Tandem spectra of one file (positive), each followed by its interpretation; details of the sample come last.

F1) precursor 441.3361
81.070;31[C6H9+]  95.086;46[C7H11+]  107.086;31[C8H11+]  109.101;34[C8H13+]  119.086;26[C9H11+]  121.102;27[C9H13+]  145.102;28[C11H13+]  147.117;35[C11H15+]  149.133;26[C11H17+]  161.133;12[C12H17+]  163.148;13[C12H19+]  173.133;26[C13H17+]  175.148;46[C13H19+]  177.164;100[C13H21+]  187.148;53[C14H19+]  189.165;36[C14H21+]  201.164;50[C15H21+]  203.179;48[C15H23+]  233.154;60[C15H21O2+]  247.171;33  423.327;29[C29H43O2+ loss of H2O]  441.337;30[C29H45O3+ precursor]
Result: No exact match. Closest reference: Betulonic acid, C=C(C)C1CCC2(C(=O)O)CCC3(C)C(CCC4C5(C)CCC(=O)C(C)(C)C5CCC43C)C12 ([M+H]+ 455.3520), shifted by -14.0157 (-CH2). 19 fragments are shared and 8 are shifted. Ion C29H45O3+, neutral C29H44O3. The formula is firmer than the structure. Observed at 6.5 min.

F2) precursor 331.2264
85.065;50  95.086;21[C7H11+]  107.085;26[C8H11+]  109.101;13[C8H13+]  121.101;35[C9H13+]  131.086;21[C10H11+]  133.102;21[C10H13+]  135.081;11  135.117;30[C10H15+]  145.101;24[C11H13+]  147.117;27[C11H15+]  149.132;12[C11H17+]  159.117;21[C12H15+]  161.133;25[C12H17+]  171.117;23[C13H15+]  211.148;12[C16H19+]  267.211;100[C20H27+ loss of CH2O2 + H2O]  271.205;43[C19H27O+ loss of C2H4O2]  285.221;83[C20H29O+ loss of CH2O2]  295.207;12[C21H27O+ loss of 2 H2O]  313.215;60[C21H29O2+ loss of H2O]  331.226;95[C21H31O3+ precursor]
Result: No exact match. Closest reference: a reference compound, CC1(C(=O)O)CCCC2(C)C1CCC13CC(CCC21)C1(CO)OC31 ([M+H-H2O]+ 317.2111), shifted by +14.0157 (+CH2). (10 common, 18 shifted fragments) That gives C21H31O3+. The link is tentative. Observed at 4.8 min.

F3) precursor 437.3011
83.085;4  84.081;5[C5H10N+]  95.086;5[C7H11+]  97.101;17[C7H13+]  125.096;8[C8H13O+]  204.174;100[C14H22N+]  205.178;7  247.067;4  267.206;77[C15H27N2O2+]  267.231;7  275.211;6  276.195;70[C17H26NO2+]  277.198;5  321.216;10  339.228;50[C18H31N2O4+ loss of C6H10O]  374.269;9[C23H36NO3+ loss of CH5NO2]  398.056;5  419.292;9  437.300;53[C24H41N2O5+ precursor]
Result: Ion formula C24H41N2O5+; adduct and structure open. Observed at 5.0 min.

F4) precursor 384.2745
81.070;5[C6H9+]  85.065;7[C5H9O+]  119.086;4  133.101;6[C10H13+]  145.101;4[C11H13+]  159.116;4[C12H15+]  186.043;4  213.164;4  225.164;6  251.178;5  253.195;23[C19H25+]  269.191;4[C19H25O+]  271.206;6[C19H27O+]  285.221;4[C20H29O+ loss of CH9NO4]  287.200;7[C19H27O2+ loss of C2H11NO3]  289.216;30[C19H29O2+ loss of C2H9NO3]  295.205;20[C21H27O+ loss of H11NO4]  313.216;42[C21H29O2+ loss of H9NO3]  331.227;100[C21H31O3+ loss of 2 H2O + NH3]  332.229;6  349.237;30[C21H33O4+ loss of H2O + NH3]  384.280;4
Result: Likely formula C21H34O5 ([M+NH4]+, ion C21H38NO5+). Likely class: Steroids and steroid derivatives. Observed at 4.4 min.
Structure candidates for C21H34O5 [M+NH4]+, most likely first: Cortolone, CC12CCC(O)CC1CCC1C2C(=O)CC2(C)C1CCC2(O)C(O)CO (14%); CC(=O)C1C(O)CC2C3CC(O)C4(O)CC(O)CCC4(C)C3CCC21C (8%); something else (78%)

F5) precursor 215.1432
64.984;6  85.065;26[C5H9O+]  86.947;6  142.078;9  155.189;6  157.101;100[C12H13+ loss of C3H6O]  197.133;10[C15H17+ loss of H2O]  215.144;26[C15H19O+ precursor]
Result: Ion formula C15H19O+; adduct and structure open. Observed at 4.0 min.

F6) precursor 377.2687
85.065;4[C5H9O+]  93.069;4[C7H9+]  98.004;3  107.085;7[C8H11+]  131.086;6[C10H11+]  133.101;6[C10H13+]  143.084;4  145.063;4  145.102;5[C11H13+]  159.117;6[C12H15+]  161.132;5[C12H17+]  169.103;4  171.117;5[C13H15+]  185.132;6[C14H17+]  187.147;4[C14H19+]  189.127;6[C13H17O+]  279.210;27[C21H27+ loss of C2H10O4]  311.237;13[C22H31O+ loss of CH6O3]  323.237;7[C23H31O+ loss of 3 H2O]  377.270;100[C23H37O4+ precursor]
Result: Ion formula C23H37O4+; adduct and structure open. Likely class: Steroids and steroid derivatives. Observed at 3.5 min.
Structure candidates for C23H36O4 [M+H]+, most likely first: CC(=O)C1CCC2C3CCC4CC5(CCC4(C)C3C(O)CC12C)OCCO5 (20%); CC(=O)C1CCC2C3CC=C4CC(C(O)CO)CCC4(C)C3C(O)CC12C (4%); CCC1C=C2CCC3C(C(O)CC4(C)C3CCC4(O)C(=O)CO)C2(C)CC1 (4%); something else (72%)

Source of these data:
Organism or sample type: Rattus
Mass spectrometer: Q Exactive
Preparation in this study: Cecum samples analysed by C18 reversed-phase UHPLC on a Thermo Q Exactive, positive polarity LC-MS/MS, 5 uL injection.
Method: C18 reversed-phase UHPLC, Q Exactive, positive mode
Material: cecum
Project: SEED - Rat Cecum
Repository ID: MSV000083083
